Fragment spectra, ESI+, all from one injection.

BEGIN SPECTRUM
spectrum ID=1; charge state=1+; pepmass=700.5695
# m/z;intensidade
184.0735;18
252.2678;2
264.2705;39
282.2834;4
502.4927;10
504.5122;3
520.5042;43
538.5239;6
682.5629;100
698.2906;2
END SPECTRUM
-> Head-group and chain ions give hexosylceramide: HexCer 18:1;O2/16:0, C40H77NO8, [M+H]+. Retention 291 s.
Peak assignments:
264.2705: C18H34N+
520.5042: C38H64+•
538.5239: C34H68NO3+
682.5629: C40H76NO7+ (H2O lost)

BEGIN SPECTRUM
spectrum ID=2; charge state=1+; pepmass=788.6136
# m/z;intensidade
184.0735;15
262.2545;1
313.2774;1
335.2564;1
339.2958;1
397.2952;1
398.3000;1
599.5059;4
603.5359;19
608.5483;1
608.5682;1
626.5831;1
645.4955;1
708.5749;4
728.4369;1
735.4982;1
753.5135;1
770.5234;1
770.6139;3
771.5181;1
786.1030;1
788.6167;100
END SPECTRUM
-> PC 36:1, C44H86NO8P, [M+H]+; phosphatidylcholine by its class-specific fragments. Sum composition; the individual chains are not resolved. Retention 293 s.
Peak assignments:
184.0735: C5H15NO4P+
397.2952: C23H41O5+
603.5359: C39H71O4+
708.5749: C42H79NO5P+ (C2H8O3 lost)
788.6167: precursor

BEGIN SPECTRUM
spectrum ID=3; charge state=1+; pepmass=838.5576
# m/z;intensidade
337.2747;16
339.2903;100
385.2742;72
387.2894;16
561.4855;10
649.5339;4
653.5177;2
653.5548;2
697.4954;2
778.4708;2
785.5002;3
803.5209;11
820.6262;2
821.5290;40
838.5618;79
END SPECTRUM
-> Best ion formula, uncertain: C46H81NO10P+. Retention 293 s.
Peak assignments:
337.2747: C21H37O3+
339.2903: C21H39O3+
387.2894: C25H39O3+
803.5209: C46H76O9P+ (H2O + NH3 lost)
838.5618: precursor

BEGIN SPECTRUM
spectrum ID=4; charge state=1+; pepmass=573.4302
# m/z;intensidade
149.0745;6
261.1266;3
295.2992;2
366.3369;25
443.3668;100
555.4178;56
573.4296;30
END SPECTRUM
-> Likely formula C31H60N2O5S ([M+H]+, ion C31H61N2O5S+). Class: Fatty Acyls. Retention 294 s.
Structure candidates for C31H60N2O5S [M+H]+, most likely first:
CCCCCCCCCCCCCCCCCCCC(=O)SCCNC(=O)CCNC(=O)C(O)C(C)(C)CO (in silico) 0.21
something else 0.79
Peak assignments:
149.0745: C5H13N2OS+
366.3369: C23H44NO2+
555.4178: C31H59N2O4S+ (H2O lost)
573.4296: precursor

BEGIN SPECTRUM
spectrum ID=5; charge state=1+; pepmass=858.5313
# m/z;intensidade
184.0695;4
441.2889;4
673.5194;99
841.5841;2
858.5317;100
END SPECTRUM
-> phosphatidylserine; PS 42:9; C48H76NO10P; [M+H]+. Retention 298 s.

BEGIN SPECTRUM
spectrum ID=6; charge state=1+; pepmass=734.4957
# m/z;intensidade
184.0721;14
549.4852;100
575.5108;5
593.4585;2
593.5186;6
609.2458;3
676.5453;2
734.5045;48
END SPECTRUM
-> Level 3: PS 32:1 | C38H72NO10P | [M+H]+. Only the total of carbons and double bonds is known. Retention 301 s.
Peak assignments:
593.5186: C37H69O5+
734.5045: precursor

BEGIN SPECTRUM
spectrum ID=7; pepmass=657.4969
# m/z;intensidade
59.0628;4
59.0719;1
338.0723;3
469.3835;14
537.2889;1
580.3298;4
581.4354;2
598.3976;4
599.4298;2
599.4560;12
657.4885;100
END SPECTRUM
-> Unknown. Retention 302 s.

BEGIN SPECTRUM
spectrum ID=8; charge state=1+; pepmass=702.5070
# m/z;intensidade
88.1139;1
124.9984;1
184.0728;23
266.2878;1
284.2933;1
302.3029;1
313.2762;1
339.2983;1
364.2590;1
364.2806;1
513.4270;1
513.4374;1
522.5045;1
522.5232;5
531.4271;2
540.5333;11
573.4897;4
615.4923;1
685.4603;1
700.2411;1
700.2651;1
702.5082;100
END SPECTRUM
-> Lipid: PC 30:2 (C38H72NO8P, [M+H]+). Retention 303 s.
Peak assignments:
184.0728: C5H15NO4P+
522.5232: C34H68NO2+
540.5333: C34H70NO3+
573.4897: C37H65O4+
702.5082: precursor

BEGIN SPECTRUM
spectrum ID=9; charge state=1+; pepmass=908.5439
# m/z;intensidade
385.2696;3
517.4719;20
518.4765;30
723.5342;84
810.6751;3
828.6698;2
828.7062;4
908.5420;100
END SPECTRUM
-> Level 3: PS 46:12 | C52H78NO10P | [M+H]+. Retention 304 s.

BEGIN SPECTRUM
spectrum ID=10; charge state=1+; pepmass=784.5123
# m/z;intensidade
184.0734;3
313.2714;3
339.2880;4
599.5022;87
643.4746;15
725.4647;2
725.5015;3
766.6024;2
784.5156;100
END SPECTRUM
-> phosphatidylserine; PS 36:4; C42H74NO10P; [M+H]+. Sum composition; the individual chains are not resolved. Retention 305 s.
Peak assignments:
599.5022: C39H67O4+
784.5156: precursor

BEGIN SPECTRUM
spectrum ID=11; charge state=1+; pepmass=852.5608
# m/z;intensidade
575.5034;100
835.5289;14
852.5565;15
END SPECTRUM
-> Likely formula C43H79O13P ([M+NH4]+, ion C43H83NO13P+). Class: Glycerophospholipids. Retention 306 s.
Peak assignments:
575.5034: C37H67O4+
852.5565: precursor

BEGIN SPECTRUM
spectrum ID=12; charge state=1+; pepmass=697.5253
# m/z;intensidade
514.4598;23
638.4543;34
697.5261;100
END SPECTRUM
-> [M+Na]+ of SM 32:1;O2, C37H75N2O6P. Retention 308 s.
Peak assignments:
514.4598: C32H61NNaO2+
638.4543: C34H66NNaO6P+ (C3H9N lost)
697.5261: precursor

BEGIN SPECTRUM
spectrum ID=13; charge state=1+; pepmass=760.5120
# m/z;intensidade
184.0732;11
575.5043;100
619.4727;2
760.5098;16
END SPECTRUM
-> [M+H]+ of PS 34:2, C40H74NO10P. Retention 311 s.
Peak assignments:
184.0732: C5H15NO4P+
575.5043: C37H67O4+
760.5098: precursor

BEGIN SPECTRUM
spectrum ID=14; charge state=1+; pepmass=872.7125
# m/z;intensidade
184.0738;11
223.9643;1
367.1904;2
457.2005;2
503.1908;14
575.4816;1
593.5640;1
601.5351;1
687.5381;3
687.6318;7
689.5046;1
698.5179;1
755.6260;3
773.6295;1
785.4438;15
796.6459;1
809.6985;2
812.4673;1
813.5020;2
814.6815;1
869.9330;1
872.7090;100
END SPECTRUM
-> [M+H]+ of PC 42:1, C50H98NO8P (rule-based lipid annotation). Retention 311 s.
Peak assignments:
184.0738: C5H15NO4P+
575.4816: C33H68O5P+
601.5351: C36H74O4P+
687.5381: C39H76O7P+
687.6318: C45H83O4+
872.7090: precursor

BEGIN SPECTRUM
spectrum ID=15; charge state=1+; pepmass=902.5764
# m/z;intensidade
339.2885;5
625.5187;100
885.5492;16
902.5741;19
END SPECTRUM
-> Likely formula C47H81O13P ([M+NH4]+, ion C47H85NO13P+). Class: Glycerophospholipids. Retention 312 s.
Peak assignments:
339.2885: C21H39O3+
885.5492: C47H82O13P+ (NH3 lost)
902.5741: precursor

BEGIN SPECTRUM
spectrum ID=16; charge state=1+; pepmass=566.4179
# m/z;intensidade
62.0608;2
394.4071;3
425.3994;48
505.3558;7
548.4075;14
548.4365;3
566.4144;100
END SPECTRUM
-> Lipid: LPE 24:0 (C29H60NO7P, [M+H]+). Retention 315 s.
Peak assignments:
394.4071: C26H52NO+
425.3994: C27H53O3+
548.4075: C29H59NO6P+ (H2O lost)
566.4144: precursor

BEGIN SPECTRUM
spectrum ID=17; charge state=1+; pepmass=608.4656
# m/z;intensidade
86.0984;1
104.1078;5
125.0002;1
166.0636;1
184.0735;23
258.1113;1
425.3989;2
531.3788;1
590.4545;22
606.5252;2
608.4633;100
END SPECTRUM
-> Level 3: LPC 24:0 | C32H66NO7P | [M+H]+. Retention 315 s.
Peak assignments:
104.1078: C5H14NO+
125.0002: C2H6O4P+
184.0735: C5H15NO4P+
258.1113: C8H21NO6P+
425.3989: C27H53O3+
590.4545: C32H65NO6P+ (H2O lost)
608.4633: precursor

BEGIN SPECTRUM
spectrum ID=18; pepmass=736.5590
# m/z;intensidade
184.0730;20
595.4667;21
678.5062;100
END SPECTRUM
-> No annotation. Retention 320 s.

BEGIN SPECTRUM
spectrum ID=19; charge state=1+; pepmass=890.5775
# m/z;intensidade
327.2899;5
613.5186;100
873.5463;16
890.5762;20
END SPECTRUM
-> Likely formula C46H81O13P ([M+NH4]+, ion C46H85NO13P+). Class: Glycerophospholipids. Retention 322 s.
Peak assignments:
327.2899: C20H39O3+
613.5186: C40H69O4+
873.5463: C46H82O13P+ (NH3 lost)
890.5762: precursor

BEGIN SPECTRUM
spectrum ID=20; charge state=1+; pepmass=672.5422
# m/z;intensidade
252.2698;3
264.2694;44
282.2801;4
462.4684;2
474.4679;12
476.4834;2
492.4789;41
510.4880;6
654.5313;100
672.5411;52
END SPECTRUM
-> [M+H]+ of HexCer 18:1;O2/14:0, C38H73NO8 (rule-based lipid annotation). Retention 327 s.
Peak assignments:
264.2694: C18H34N+
282.2801: C18H36NO+
474.4679: C32H60NO+
492.4789: C32H62NO2+
510.4880: C32H64NO3+
654.5313: C38H72NO7+ (H2O lost)
672.5411: precursor

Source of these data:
Species: Mus musculus
Health: control
Genotype: db/m
Material: sciatic nerve
Enos background: +/+
Dataset: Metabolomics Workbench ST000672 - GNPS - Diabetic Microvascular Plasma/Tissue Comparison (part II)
